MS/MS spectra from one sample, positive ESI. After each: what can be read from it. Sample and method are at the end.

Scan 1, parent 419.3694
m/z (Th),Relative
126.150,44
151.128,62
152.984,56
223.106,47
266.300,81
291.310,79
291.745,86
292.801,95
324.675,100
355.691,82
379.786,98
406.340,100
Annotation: No annotation. RT 11.7 min.

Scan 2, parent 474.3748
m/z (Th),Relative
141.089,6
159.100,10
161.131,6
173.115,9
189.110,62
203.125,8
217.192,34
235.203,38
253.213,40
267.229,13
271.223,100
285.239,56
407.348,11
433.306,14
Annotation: Ion C26H52NO6+, likely [M+NH4]+ of C26H48O6; structure open. RT 11.4 min.
Annotated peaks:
  141.089 C8H13O2+
  159.100 C8H15O3+
  161.131 C12H17+
  173.115 C9H17O3+
  189.110 C9H17O4+
  203.125 C10H19O4+
  217.192 C16H25+
  235.203 C16H27O+
  253.213 C16H29O2+
  267.229 C17H31O2+
  271.223 C16H31O3+
  285.239 C17H33O3+

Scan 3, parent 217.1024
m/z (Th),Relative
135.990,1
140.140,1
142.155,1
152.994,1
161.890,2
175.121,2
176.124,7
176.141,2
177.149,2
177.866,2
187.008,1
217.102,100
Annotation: No confident match or formula. RT 12.4 min.

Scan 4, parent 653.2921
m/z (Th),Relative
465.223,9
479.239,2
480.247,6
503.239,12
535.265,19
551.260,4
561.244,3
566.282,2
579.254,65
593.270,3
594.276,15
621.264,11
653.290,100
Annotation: Ion C37H41N4O7+, likely [M+H]+ of C37H40N4O7; structure open. Class: Tetrapyrroles and derivatives. RT 11.6 min.
Chance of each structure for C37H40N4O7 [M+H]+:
  C=Cc1c(C)c2cc3nc(c4c5nc(cc6[nH]c(cc1[nH]2)c(C)c6CC)C(C)=C5C(=O)OC4(OC)C(=O)OC)C(CCC(=O)OC)C3C 0.30
  C=Cc1c2[nH]c(c1C)C=C1N=C(C(=C(O)C(=O)OC)C3=NC(=CC4=NC(=C2)C(C)=C4CC)C(C)=C3C(=O)OC)C(CCC(=O)OC)C1C 0.24
  CCC1=C(C=O)c2cc3[nH]c(cc4nc(c5c6[nH]c(cc1n2)c(C)c6C(=O)C5(OC)C(=O)OC)C(CCC(=O)OC)C4C)c(C)c3CC (in silico) 0.03
  not listed 0.43
Annotated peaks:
  465.223 C29H29N4O2+
  480.247 C32H34NO3+
  503.239 C32H31N4O2+
  535.265 C33H35N4O3+
  561.244 C34H33N4O4+
  579.254 C34H35N4O5+
  593.270 C35H37N4O5+
  621.264 C36H37N4O6+
  653.290 precursor

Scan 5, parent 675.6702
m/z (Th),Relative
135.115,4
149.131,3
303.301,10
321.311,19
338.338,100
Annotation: Composition C44H87N2O2+; not identified further. RT 12.1 min.
Annotated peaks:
  303.301 C22H39+
  321.311 C22H41O+
  338.338 C22H44NO+

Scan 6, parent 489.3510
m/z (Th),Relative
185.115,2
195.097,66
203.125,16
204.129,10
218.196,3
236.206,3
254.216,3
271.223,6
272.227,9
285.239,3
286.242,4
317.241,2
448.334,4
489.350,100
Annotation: Unknown. RT 11.6 min.

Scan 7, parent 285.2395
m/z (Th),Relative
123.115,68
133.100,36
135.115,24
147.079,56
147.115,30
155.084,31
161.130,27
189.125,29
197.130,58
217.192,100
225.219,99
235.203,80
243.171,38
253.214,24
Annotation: Composition C17H33O3+; not identified further. RT 10.8 min.
Annotated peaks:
  123.115 C9H15+
  133.100 C10H13+
  135.115 C10H15+
  147.115 C11H15+
  217.192 C16H25+
  225.219 C15H29O+
  235.203 C16H27O+
  253.214 C16H29O2+

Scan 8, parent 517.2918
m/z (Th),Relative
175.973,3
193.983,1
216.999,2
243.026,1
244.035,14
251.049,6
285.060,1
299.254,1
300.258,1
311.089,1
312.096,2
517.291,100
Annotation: No confident match or formula. RT 12.2 min.

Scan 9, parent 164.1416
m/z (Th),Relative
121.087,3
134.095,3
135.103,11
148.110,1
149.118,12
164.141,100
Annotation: Ion C11H18N+, likely [M+H]+ of C11H17N; structure open. RT 12.1 min.
Annotated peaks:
  121.087 C8H11N+•
  134.095 C9H12N+
  135.103 C9H13N+•
  148.110 C10H14N+
  149.118 C10H15N+•
  164.141 precursor

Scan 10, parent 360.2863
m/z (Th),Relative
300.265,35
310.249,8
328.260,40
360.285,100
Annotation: Composition C23H38NO2+; not identified further. RT 11.6 min.
Annotated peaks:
  300.265 C21H34N+
  310.249 C22H32N+
  328.260 C22H34NO+
  360.285 precursor

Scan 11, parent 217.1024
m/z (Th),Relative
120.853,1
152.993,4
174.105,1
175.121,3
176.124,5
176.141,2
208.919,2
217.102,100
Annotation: No annotation. RT 12.0 min.

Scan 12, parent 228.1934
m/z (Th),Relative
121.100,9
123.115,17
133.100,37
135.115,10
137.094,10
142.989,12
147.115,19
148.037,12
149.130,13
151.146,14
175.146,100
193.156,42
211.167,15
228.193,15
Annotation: Composition C13H26NO2+; not identified further. RT 11.1 min.
Annotated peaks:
  121.100 C9H13+
  123.115 C9H15+
  133.100 C10H13+
  135.115 C10H15+
  147.115 C11H15+
  149.130 C11H17+
  151.146 C11H19+
  175.146 C13H19+
  193.156 C13H21O+
  211.167 C13H23O2+
  228.193 precursor

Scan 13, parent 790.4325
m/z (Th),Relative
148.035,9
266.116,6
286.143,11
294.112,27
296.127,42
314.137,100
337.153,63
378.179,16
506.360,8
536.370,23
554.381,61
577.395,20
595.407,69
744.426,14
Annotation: Not annotated. RT 12.5 min.

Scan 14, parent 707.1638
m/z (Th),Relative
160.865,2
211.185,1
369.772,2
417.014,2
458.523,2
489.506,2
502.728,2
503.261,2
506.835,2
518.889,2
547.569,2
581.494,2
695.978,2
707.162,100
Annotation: Not annotated. RT 11.9 min.

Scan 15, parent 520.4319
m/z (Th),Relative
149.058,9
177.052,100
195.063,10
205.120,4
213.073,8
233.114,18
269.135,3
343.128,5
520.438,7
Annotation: Ion C32H58NO4+, likely [M+NH4]+ of C32H54O4; structure open. RT 12.0 min.
Annotated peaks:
  149.058 C9H9O2+
  177.052 C10H9O3+
  195.063 C10H11O4+
  205.120 C13H17O2+
  233.114 C14H17O3+

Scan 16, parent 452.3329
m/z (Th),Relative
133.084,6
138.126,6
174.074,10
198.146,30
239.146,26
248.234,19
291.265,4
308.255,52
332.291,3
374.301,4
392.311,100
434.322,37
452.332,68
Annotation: Ion C26H46NO5+, likely [M+H]+ of C26H45NO5; structure open. RT 10.9 min.
Annotated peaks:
  138.126 C9H16N+
  174.074 C7H12NO4+
  198.146 C11H20NO2+
  248.234 C17H30N+
  308.255 C19H34NO2+
  374.301 C24H40NO2+
  392.311 C24H42NO3+
  434.322 C26H44NO4+
  452.332 precursor

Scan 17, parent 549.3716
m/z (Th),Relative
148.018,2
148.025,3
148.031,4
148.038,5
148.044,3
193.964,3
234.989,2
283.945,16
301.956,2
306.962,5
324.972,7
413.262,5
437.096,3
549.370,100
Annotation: Not annotated. RT 11.6 min.

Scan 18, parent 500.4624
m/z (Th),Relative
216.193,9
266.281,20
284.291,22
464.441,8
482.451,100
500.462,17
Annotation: Composition C30H62NO4+; not identified further. Class: Sphingolipids. RT 12.6 min.
Annotated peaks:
  216.193 C12H26NO2+
  266.281 C18H36N+
  284.291 C18H38NO+
  464.441 C30H58NO2+
  482.451 C30H60NO3+
  500.462 precursor

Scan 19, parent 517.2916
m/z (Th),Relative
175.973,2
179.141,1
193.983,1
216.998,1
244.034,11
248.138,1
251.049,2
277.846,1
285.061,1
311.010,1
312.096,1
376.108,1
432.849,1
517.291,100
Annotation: No annotation. RT 12.3 min.

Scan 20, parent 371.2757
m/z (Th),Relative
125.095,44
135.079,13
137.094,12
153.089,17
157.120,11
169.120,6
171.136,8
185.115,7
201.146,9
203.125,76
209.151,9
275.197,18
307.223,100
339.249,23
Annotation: Ion C21H39O5+, likely [M+H]+ of C21H38O5; structure open. Class: Fatty Acyls. RT 10.9 min.
Annotated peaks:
  125.095 C8H13O+
  135.079 C9H11O+
  137.094 C9H13O+
  153.089 C9H13O2+
  157.120 C9H17O2+
  169.120 C10H17O2+
  171.136 C10H19O2+
  185.115 C10H17O3+
  201.146 C11H21O3+
  203.125 C10H19O4+
  209.151 C13H21O2+
  275.197 C18H27O2+
  307.223 C19H31O3+
  339.249 C20H35O4+

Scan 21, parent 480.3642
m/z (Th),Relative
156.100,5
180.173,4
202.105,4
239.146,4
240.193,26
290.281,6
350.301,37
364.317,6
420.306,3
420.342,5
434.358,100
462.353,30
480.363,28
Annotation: Best ion formula, uncertain: C28H50NO5+. RT 11.0 min.
Annotated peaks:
  156.100 C8H14NO2+
  240.193 C14H26NO2+
  290.281 C20H36N+
  350.301 C22H40NO2+
  364.317 C23H42NO2+
  420.342 C26H46NO3+
  434.358 C27H48NO3+
  462.353 C28H48NO4+
  480.363 precursor

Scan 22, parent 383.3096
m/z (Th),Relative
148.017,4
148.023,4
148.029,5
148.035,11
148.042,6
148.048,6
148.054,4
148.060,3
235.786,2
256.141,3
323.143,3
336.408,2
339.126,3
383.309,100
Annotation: Not annotated. RT 11.7 min.

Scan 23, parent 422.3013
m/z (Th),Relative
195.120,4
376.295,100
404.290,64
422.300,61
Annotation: Composition C28H40NO2+; not identified further. RT 11.5 min.
Annotated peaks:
  376.295 C27H38N+
  404.290 C28H38NO+
  422.300 precursor

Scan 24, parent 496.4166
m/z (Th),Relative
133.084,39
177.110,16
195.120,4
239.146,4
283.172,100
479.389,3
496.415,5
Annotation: Ion C26H58NO7+, likely [M+NH4]+ of C26H54O7; structure open. Class: Organooxygen compounds. RT 11.0 min.
Chance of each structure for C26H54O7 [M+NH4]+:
  3,6,9,12,15,18-Hexaoxadotriacontan-1-ol, CCCCCCCCCCCCCCOCCOCCOCCOCCOCCOCCO 0.43
  CCCCCCCCCCCCC(C)OCCOCCOCCOCCOCCOCCO (in silico) 0.07
  not listed 0.50
Annotated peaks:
  283.172 C12H27O7+
  496.415 precursor

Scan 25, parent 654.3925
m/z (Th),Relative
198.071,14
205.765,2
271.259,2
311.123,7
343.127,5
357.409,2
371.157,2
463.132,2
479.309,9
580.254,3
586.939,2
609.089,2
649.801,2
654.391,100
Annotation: Not annotated. RT 12.4 min.

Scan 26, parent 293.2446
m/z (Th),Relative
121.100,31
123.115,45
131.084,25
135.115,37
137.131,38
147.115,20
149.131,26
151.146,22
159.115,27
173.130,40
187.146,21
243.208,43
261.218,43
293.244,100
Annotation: Composition C19H33O2+; not identified further. Class: Fatty Acyls. RT 10.9 min.
Annotated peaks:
  121.100 C9H13+
  123.115 C9H15+
  131.084 C10H11+
  135.115 C10H15+
  137.131 C10H17+
  147.115 C11H15+
  149.131 C11H17+
  151.146 C11H19+
  159.115 C12H15+
  243.208 C18H27+
  261.218 C18H29O+
  293.244 precursor

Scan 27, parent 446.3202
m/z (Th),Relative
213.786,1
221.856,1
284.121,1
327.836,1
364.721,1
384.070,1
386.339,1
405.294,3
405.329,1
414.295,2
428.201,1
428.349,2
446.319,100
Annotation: No confident match or formula. RT 11.6 min.

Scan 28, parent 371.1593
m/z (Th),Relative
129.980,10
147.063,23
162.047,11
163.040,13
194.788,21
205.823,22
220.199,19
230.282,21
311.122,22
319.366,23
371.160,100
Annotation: No confident match or formula. RT 12.5 min.

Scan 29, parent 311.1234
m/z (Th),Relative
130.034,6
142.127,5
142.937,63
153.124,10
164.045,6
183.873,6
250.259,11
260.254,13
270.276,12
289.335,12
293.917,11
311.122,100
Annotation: Not annotated. RT 12.3 min.

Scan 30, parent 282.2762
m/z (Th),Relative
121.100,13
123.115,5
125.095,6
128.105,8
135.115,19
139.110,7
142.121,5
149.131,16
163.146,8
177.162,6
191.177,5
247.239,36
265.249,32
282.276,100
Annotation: Composition C18H36NO+; not identified further. Class: Fatty Acyls. RT 10.9 min.
Annotated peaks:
  121.100 C9H13+
  123.115 C9H15+
  125.095 C8H13O+
  128.105 C7H14NO+
  135.115 C10H15+
  139.110 C9H15O+
  142.121 C8H16NO+
  149.131 C11H17+
  247.239 C18H31+
  265.249 C18H33O+
  282.276 precursor

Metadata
Listed for the study as a whole: Synechococcus, environmental samples
MS platform: Orbitrap Fusion
Study design: Interlaboratory comparison of LC-MS analysis of marine dissolved organic matter and algal extracts. Samples include an algal extract, a marine DOM sample and dilutions of the algal extract in the marine DOM matrix, measured in positive mode.
Preparation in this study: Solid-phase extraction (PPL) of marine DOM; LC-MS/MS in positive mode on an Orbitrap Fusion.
Sample metadata: material: algal extract diluted in marine DOM; method: positive mode MS2, Orbitrap Fusion
Data set: DOM Interlab-LCMS 2021 - lab20
